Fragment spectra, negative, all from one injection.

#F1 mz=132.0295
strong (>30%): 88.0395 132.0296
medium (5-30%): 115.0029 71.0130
The ion is C4H6NO4-. May be an in-source fragment. Confidence 0.92. Retention time: 3.0 min. Energy setting: 57.
Peak formulas, by exact mass: 71.0130 C3H3O2- loss of CH3NO2; 88.0395 C3H6NO2- loss of CO2; 115.0029 C4H3O4- loss of NH3; 132.0296 C4H6NO4- (precursor)

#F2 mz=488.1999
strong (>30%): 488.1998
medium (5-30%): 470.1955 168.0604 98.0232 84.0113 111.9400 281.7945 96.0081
No confident match or formula. Retention time: 3.0 min. Energy setting: 57.

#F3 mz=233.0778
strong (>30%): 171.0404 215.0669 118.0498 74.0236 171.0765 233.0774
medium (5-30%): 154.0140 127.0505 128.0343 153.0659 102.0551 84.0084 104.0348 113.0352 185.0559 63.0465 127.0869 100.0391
C8H13N2O6-; most likely C8H14N2O6 as [M-H]-. No structure assigned. Class: Carboxylic acids and derivatives. Confidence 0.99. Retention time: 3.0 min. Energy setting: 57.
Peak formulas, by exact mass: 74.0236 C2H4NO2-; 84.0084 C3H2NO2-; 100.0391 C4H6NO2-; 102.0551 C4H8NO2-; 104.0348 C3H6NO3-; 113.0352 C4H5N2O2-; 118.0498 C4H8NO3-; 127.0505 C5H7N2O2-; 127.0869 C6H11N2O-; 128.0343 C5H6NO3-; 153.0659 C7H9N2O2- loss of CH4O4; 154.0140 C6H4NO4- loss of C2H9NO2; 171.0404 C6H7N2O4- loss of C2H6O2; 171.0765 C7H11N2O3- loss of CH2O3; 185.0559 C7H9N2O4- loss of CH4O2; 215.0669 C8H11N2O5- loss of H2O; 233.0774 C8H13N2O6- (precursor)
Candidates for C8H14N2O6 [M-H]-, with the chance of each: aspartylthreonine, CC(O)C(NC(=O)C(N)CC(=O)O)C(=O)O: 0.35; H-glu-ser-oh, NC(CCC(=O)O)C(=O)NC(CO)C(=O)O: 0.04; beta-aspartyl-threonine, CC(O)C(NC(=O)CC(N)C(=O)O)C(=O)O: 0.03; none of these: 0.58

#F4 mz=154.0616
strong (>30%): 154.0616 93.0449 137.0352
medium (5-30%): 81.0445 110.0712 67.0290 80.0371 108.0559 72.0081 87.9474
C6H9N3O2, seen as [M-H]-. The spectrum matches histidine, c1nc[nH]c1CC(N)C(=O)O (MSI level 2). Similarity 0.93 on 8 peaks. Retention time: 3.0 min. Energy setting: 57.
Peak formulas, by exact mass: 67.0290 C3H3N2- loss of C3H5NO2; 72.0081 C2H2NO2- loss of C4H6N2; 81.0445 C4H5N2- loss of C2H3NO2; 93.0449 C5H5N2- loss of CH3NO2; 108.0559 C5H6N3- loss of CH2O2; 110.0712 C5H8N3- loss of CO2; 137.0352 C6H5N2O2- loss of NH3; 154.0616 C6H8N3O2- (precursor)

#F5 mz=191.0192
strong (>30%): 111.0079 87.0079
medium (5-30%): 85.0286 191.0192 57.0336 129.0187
C6H8O7, seen as [M-H]-. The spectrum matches Citric acid, O=C(O)CC(O)(CC(=O)O)C(=O)O (MSI level 2). Retention time: 3.0 min. Energy setting: 57.
Peak formulas, by exact mass: 57.0336 C3H5O-; 85.0286 C4H5O2-; 87.0079 C3H3O3-; 111.0079 C5H3O3- loss of CH4O4; 129.0187 C5H5O4- loss of CH2O3; 191.0192 C6H7O7- (precursor)

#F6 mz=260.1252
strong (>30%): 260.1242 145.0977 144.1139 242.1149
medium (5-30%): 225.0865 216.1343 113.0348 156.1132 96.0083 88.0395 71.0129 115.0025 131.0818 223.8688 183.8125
C10H18N3O5-; most likely C10H19N3O5 as [M-H]-. No structure assigned. Class: Carboxylic acids and derivatives. Confidence 0.98. Retention time: 3.0 min. Energy setting: 57.
Peak formulas, by exact mass: 71.0129 C3H3O2-; 88.0395 C3H6NO2-; 96.0083 C4H2NO2-; 113.0348 C4H5N2O2-; 115.0025 C4H3O4-; 131.0818 C5H11N2O2-; 144.1139 C6H14N3O-; 145.0977 C6H13N2O2-; 156.1132 C7H14N3O-; 216.1343 C9H18N3O3- loss of CO2; 225.0865 C10H13N2O4- loss of H2O + NH3; 242.1149 C10H16N3O4- loss of H2O; 260.1242 C10H18N3O5- (precursor)
Candidates for C10H19N3O5 [M-H]-, with the chance of each: Alpha-Aspartyl-lysine, NCCCCC(NC(=O)C(N)CC(=O)O)C(=O)O: 0.30; H-Lys-Asp-OH, NCCCCC(N)C(=O)NC(CC(=O)O)C(=O)O: 0.06; NC(CCCCNC(=O)C(N)CC(=O)O)C(=O)O: 0.05; none of these: 0.59

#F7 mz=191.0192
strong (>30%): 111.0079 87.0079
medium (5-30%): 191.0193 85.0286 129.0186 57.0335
C6H8O7, seen as [M-H]-. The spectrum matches Citric acid, O=C(O)CC(O)(CC(=O)O)C(=O)O (MSI level 2). Retention time: 3.1 min. Energy setting: 57.
Peak formulas, by exact mass: 57.0335 C3H5O-; 85.0286 C4H5O2-; 87.0079 C3H3O3-; 111.0079 C5H3O3- loss of CH4O4; 129.0186 C5H5O4- loss of CH2O3; 191.0193 C6H7O7- (precursor)

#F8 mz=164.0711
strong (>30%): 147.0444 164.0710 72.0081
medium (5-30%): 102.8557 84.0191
C9H10NO2-; most likely C9H11NO2 as [M-H]-. No structure assigned. Confidence 0.97. Retention time: 3.2 min. Energy setting: 57.
Peak formulas, by exact mass: 72.0081 C2H2NO2- loss of C7H8; 147.0444 C9H7O2- loss of NH3; 164.0710 C9H10NO2- (precursor)
Candidates for C9H11NO2 [M-H]-, with the chance of each: Phenylalanine, NC(Cc1ccccc1)C(=O)O: 0.36; none of these: 0.64

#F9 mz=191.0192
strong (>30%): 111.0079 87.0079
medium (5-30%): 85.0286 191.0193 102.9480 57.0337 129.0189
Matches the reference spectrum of Citric acid. Formula C6H8O7, ion [M-H]-, structure C(O)(CC(=O)O)(CC(=O)O)C(=O)O. Class: Organic acids and derivatives / Carboxylic acids and derivatives. Retention time: 3.3 min. Energy setting: 57.
Peak formulas, by exact mass: 57.0337 C3H5O-; 85.0286 C4H5O2-; 87.0079 C3H3O3-; 111.0079 C5H3O3- loss of CH4O4; 129.0189 C5H5O4- loss of CH2O3; 191.0193 C6H7O7- (precursor)

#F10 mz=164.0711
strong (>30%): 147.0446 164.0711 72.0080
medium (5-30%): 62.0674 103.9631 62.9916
C9H10NO2-; most likely C9H11NO2 as [M-H]-. No structure assigned. Confidence 0.84. Retention time: 3.3 min. Energy setting: 57.
Peak formulas, by exact mass: 72.0080 C2H2NO2- loss of C7H8; 147.0446 C9H7O2- loss of NH3; 164.0711 C9H10NO2- (precursor)

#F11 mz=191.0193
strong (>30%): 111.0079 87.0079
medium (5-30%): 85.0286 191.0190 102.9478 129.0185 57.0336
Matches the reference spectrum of Citric acid. Formula C6H8O7, ion [M-H]-, structure O=C(O)CC(O)(CC(=O)O)C(=O)O. Class: Organic acids and derivatives / Carboxylic acids and derivatives. Retention time: 3.4 min. Energy setting: 57.
Peak formulas, by exact mass: 57.0336 C3H5O-; 85.0286 C4H5O2-; 87.0079 C3H3O3-; 111.0079 C5H3O3- loss of CH4O4; 129.0185 C5H5O4- loss of CH2O3; 191.0190 C6H7O7- (precursor)

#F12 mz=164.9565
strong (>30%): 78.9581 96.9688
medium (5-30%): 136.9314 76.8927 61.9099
No annotation. Retention time: 3.5 min. Energy setting: 57.

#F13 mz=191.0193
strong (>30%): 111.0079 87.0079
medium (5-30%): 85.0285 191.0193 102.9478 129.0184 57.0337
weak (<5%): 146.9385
C6H8O7, seen as [M-H]-. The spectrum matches Citric acid, O=C(O)CC(O)(CC(=O)O)C(=O)O (MSI level 2). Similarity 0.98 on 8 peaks. Retention time: 3.5 min. Energy setting: 57.
Peak formulas, by exact mass: 57.0337 C3H5O-; 85.0285 C4H5O2-; 87.0079 C3H3O3-; 111.0079 C5H3O3- loss of CH4O4; 129.0184 C5H5O4- loss of CH2O3; 191.0193 C6H7O7- (precursor)

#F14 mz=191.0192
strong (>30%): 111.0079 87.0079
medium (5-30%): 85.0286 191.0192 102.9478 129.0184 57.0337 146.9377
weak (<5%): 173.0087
Level 2: Citric acid | C6H8O7 | [M-H]- | C(=O)(O)CC(O)(CC(=O)O)C(=O)O. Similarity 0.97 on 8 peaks. Retention time: 3.6 min. Energy setting: 57.
Peak formulas, by exact mass: 57.0337 C3H5O-; 85.0286 C4H5O2-; 87.0079 C3H3O3-; 111.0079 C5H3O3- loss of CH4O4; 129.0184 C5H5O4- loss of CH2O3; 173.0087 C6H5O6- loss of H2O; 191.0192 C6H7O7- (precursor)

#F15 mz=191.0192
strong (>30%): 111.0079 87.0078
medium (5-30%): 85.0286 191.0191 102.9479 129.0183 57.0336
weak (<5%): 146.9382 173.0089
Citric acid, C6H8O7, [M-H]-, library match (level 2). SMILES O=C(O)CC(O)(CC(=O)O)C(=O)O. Class: Organic acids and derivatives / Carboxylic acids and derivatives. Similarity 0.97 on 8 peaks. Retention time: 3.6 min. Energy setting: 57.
Peak formulas, by exact mass: 57.0336 C3H5O-; 85.0286 C4H5O2-; 87.0078 C3H3O3-; 111.0079 C5H3O3- loss of CH4O4; 129.0183 C5H5O4- loss of CH2O3; 173.0089 C6H5O6- loss of H2O; 191.0191 C6H7O7- (precursor)

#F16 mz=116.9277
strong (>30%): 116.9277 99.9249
Not annotated. Retention time: 3.7 min. Energy setting: 57.

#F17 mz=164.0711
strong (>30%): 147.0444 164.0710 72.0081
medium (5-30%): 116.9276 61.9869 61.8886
C9H11NO2, seen as [M-H]-; assigned to Phenylalanine, NC(Cc1ccccc1)C(=O)O. Class: Carboxylic acids and derivatives. Confidence 0.97. Retention time: 3.7 min. Energy setting: 57.
Peak formulas, by exact mass: 72.0081 C2H2NO2- loss of C7H8; 147.0444 C9H7O2- loss of NH3; 164.0710 C9H10NO2- (precursor)
Candidates for C9H11NO2 [M-H]-, with the chance of each: Phenylalanine, NC(Cc1ccccc1)C(=O)O: 0.97; none of these: 0.03

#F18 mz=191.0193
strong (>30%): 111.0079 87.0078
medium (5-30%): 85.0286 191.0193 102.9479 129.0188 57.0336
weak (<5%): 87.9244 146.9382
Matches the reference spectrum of Citric acid. Formula C6H8O7, ion [M-H]-, structure O=C(O)CC(O)(CC(=O)O)C(=O)O. Compound class: Carboxylic acids and derivatives. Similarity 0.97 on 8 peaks. Retention time: 3.7 min. Energy setting: 57.
Peak formulas, by exact mass: 57.0336 C3H5O-; 85.0286 C4H5O2-; 87.0078 C3H3O3-; 111.0079 C5H3O3- loss of CH4O4; 129.0188 C5H5O4- loss of CH2O3; 191.0193 C6H7O7- (precursor)

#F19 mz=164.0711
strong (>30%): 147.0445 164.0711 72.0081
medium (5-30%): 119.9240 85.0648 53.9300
C9H11NO2, seen as [M-H]-; assigned to Phenylalanine, NC(Cc1ccccc1)C(=O)O. Class: Carboxylic acids and derivatives. Confidence 0.96. Retention time: 3.7 min. Energy setting: 57.
Peak formulas, by exact mass: 72.0081 C2H2NO2- loss of C7H8; 147.0445 C9H7O2- loss of NH3; 164.0711 C9H10NO2- (precursor)
Candidates for C9H11NO2 [M-H]-, with the chance of each: Phenylalanine, NC(Cc1ccccc1)C(=O)O: 0.96; none of these: 0.04

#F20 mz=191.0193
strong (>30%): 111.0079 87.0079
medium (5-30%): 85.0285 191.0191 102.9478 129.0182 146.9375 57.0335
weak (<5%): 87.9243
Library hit: Citric acid; C6H8O7; [M-H]-; O=C(O)CC(O)(CC(=O)O)C(=O)O. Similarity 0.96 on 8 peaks. Retention time: 3.8 min. Energy setting: 57.
Peak formulas, by exact mass: 57.0335 C3H5O-; 85.0285 C4H5O2-; 87.0079 C3H3O3-; 111.0079 C5H3O3- loss of CH4O4; 129.0182 C5H5O4- loss of CH2O3; 191.0191 C6H7O7- (precursor)

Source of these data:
Acquired on: Thermo Q Exactive HF hybrid Orbitrap
Dose: 20 µM
Medium: Brain Heart Infusion
Material: bacterial growth medium
Run type: medium control
Sample: chromatography: HILIC; ACQUITY UPLC BEH Amide (150 x 2.1mm,1.7um); sample source: bacterial growth media
Project: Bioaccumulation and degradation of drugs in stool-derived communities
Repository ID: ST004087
